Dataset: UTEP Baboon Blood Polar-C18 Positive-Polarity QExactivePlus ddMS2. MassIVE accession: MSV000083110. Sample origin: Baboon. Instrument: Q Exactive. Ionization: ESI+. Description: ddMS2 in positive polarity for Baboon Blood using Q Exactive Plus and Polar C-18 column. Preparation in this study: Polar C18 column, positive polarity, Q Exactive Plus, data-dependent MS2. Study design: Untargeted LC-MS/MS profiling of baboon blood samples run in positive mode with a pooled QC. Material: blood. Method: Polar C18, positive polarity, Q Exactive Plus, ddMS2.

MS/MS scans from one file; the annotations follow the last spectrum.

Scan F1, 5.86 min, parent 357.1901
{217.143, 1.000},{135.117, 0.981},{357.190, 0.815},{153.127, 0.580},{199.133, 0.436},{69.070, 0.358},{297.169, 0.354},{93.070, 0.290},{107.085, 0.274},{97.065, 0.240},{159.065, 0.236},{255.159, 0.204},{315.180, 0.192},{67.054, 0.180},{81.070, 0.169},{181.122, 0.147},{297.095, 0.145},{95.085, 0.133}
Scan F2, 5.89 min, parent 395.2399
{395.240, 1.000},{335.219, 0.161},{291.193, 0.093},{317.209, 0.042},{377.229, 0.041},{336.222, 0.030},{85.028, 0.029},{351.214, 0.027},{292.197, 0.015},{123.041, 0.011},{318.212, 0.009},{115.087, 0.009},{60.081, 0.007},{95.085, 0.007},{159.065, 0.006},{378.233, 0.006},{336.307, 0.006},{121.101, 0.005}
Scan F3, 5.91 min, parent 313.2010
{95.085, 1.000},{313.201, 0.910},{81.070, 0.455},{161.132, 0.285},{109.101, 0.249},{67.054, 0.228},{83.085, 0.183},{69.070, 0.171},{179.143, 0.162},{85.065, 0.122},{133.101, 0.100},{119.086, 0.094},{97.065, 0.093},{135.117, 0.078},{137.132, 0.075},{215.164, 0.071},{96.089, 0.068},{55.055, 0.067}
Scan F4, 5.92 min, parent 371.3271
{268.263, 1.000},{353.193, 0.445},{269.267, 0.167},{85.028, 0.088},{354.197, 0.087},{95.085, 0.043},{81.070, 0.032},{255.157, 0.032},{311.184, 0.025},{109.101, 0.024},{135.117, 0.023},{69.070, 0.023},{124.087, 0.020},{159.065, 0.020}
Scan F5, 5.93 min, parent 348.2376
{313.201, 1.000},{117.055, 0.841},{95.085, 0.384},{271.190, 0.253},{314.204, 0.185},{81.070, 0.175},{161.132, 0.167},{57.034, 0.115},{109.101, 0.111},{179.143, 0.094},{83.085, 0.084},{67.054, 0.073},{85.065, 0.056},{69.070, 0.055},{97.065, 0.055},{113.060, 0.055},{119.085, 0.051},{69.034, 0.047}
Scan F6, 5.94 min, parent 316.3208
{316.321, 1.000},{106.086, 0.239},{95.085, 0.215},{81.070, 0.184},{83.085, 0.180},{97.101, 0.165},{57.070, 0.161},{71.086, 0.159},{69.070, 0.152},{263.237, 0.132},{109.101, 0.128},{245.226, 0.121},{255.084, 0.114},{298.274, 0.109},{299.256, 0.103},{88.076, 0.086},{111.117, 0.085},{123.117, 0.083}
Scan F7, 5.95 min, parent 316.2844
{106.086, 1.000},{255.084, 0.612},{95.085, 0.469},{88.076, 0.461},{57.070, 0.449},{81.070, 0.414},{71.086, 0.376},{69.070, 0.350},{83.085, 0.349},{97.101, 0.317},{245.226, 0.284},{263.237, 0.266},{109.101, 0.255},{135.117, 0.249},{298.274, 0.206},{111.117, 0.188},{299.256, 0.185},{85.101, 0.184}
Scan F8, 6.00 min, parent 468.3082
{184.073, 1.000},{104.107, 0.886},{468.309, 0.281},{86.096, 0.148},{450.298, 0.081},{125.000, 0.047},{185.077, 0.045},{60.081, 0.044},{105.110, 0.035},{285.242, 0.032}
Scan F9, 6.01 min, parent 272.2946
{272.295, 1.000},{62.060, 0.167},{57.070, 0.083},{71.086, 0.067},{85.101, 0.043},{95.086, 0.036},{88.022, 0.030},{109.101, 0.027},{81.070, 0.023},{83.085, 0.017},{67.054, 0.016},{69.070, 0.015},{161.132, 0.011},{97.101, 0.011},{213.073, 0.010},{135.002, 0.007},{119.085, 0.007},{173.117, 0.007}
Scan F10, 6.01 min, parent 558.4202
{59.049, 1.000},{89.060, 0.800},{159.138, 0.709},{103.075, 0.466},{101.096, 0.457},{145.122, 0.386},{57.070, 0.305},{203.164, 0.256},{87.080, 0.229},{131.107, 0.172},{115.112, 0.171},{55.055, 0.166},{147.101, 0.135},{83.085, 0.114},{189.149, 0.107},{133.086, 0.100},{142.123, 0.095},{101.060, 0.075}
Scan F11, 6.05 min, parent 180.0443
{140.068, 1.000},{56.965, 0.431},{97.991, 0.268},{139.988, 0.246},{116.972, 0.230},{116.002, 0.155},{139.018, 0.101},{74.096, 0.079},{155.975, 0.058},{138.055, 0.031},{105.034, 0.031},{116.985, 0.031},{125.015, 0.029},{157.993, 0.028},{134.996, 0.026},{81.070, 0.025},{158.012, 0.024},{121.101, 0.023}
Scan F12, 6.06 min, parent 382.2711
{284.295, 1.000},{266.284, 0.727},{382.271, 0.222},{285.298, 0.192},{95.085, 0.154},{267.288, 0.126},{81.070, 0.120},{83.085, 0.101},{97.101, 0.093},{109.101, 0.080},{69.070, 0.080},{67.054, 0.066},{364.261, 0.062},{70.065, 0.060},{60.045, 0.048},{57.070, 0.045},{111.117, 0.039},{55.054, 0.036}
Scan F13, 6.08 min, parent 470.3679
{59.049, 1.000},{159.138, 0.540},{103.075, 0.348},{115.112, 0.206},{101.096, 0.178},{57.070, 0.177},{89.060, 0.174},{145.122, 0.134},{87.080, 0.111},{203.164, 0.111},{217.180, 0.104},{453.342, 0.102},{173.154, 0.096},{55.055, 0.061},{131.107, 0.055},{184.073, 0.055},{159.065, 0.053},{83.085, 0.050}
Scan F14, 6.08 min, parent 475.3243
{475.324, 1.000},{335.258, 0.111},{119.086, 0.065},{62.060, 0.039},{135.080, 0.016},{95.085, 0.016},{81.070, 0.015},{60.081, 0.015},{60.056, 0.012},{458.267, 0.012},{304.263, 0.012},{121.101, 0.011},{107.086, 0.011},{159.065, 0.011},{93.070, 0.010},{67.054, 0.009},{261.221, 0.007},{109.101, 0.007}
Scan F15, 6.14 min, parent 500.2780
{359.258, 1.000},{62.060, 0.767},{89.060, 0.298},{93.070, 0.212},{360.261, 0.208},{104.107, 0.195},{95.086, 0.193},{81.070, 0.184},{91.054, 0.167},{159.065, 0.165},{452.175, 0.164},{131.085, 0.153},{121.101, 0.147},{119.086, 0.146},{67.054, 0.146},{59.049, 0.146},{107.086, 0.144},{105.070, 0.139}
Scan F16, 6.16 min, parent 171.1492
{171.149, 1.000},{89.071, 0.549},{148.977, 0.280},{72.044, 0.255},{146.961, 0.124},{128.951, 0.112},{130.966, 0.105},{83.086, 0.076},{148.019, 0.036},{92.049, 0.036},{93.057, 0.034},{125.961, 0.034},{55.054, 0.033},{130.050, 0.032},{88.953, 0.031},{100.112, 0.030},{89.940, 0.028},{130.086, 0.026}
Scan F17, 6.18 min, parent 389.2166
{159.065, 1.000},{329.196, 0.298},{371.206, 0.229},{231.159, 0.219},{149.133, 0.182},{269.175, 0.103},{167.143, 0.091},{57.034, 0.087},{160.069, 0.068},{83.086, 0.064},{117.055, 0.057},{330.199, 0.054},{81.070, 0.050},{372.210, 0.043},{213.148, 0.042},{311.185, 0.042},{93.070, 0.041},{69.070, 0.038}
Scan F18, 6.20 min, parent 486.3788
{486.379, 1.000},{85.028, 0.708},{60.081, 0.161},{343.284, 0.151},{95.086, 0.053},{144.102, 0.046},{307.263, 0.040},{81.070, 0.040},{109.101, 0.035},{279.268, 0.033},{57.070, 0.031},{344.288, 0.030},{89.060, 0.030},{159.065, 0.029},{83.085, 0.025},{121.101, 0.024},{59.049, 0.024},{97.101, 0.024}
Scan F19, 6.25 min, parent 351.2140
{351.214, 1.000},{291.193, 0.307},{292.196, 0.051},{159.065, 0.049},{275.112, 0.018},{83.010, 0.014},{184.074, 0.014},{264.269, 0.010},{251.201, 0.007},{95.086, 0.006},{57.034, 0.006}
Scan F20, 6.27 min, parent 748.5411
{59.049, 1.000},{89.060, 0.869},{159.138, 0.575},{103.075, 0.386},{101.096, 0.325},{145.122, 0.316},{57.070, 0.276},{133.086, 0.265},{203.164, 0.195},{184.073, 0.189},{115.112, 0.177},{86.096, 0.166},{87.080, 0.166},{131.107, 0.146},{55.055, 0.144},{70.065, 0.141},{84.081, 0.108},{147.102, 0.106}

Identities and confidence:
F1 (357.1901): Composition C18H29O7+; not identified further. This ion alone may not settle the call. Confidence 0.95.
F2 (395.2399): C20H36NaO6+; most likely C20H36O6 as [M+Na]+. No structure assigned. Confidence 0.97.
F3 (313.2010): Best ion formula, uncertain: C17H29O5+.
F4 (371.3271): Composition C21H43N2O3+; not identified further. Class: Carboxylic acids and derivatives. Confidence 1.00.
F5 (348.2376): C17H34NO6+; most likely C17H30O6 as [M+NH4]+. No structure assigned. Confidence 1.00.
F6 (316.3208): Composition C19H42NO2+; not identified further. Confidence 0.91.
F7 (316.2844): Composition C18H38NO3+; not identified further. Confidence 1.00.
F8 (468.3082): Lipid: LPC 14:0 (C22H46NO7P, [M+H]+).
F9 (272.2946): C17H38NO+; most likely C17H37NO as [M+H]+. No structure assigned. Confidence 0.96.
F10 (558.4202): C27H60NO10+; most likely C27H56O10 as [M+NH4]+. No structure assigned. Confidence 0.96.
F11 (180.0443): No confident match or formula.
F12 (382.2711): [M+H]+ of C18H40NO5P. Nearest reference: SPBP 18:0;O2; the fit is partial.
F13 (470.3679): C23H52NO8+; most likely C23H48O8 as [M+NH4]+. No structure assigned. Class: Organooxygen compounds. Confidence 0.96.
Chance of each structure for C23H48O8 [M+NH4]+: CCCCOCCCOCCOCCOCCOCCOCCOCCOCCCC (in silico) (0.08); CCCCCOCCOCCOCCOCCOCCOCCOCCOCCCC (0.04); none of these (0.88)
F14 (475.3243): C23H48NaO8+; most likely C23H48O8 as [M+Na]+. No structure assigned. Class: Organooxygen compounds. This ion alone may not settle the call.
F15 (500.2780): Composition C25H43NO7P+; not identified further. Confidence 1.00.
F16 (171.1492): C9H19N2O+; most likely C9H18N2O as [M+H]+. No structure assigned.
Chance of each structure for C9H18N2O [M+H]+: 3-Cyclohexyl-1,1-dimethylurea, CN(C)C(=O)NC1CCCCC1 (0.26); none of these (0.74)
F17 (389.2166): Composition C19H33O8+; not identified further.
F18 (486.3788): [M+H]+ of CAR 20:1;O2, C27H51NO6 (rule-based lipid annotation). The places of the oxygens and of any double bond are not determined.
F19 (351.2140): C18H32NaO5+; most likely C18H32O5 as [M+Na]+. No structure assigned.
F20 (748.5411): C36H78NO14+; most likely C36H74O14 as [M+NH4]+. No structure assigned. Class: Organooxygen compounds. Confidence 0.92.
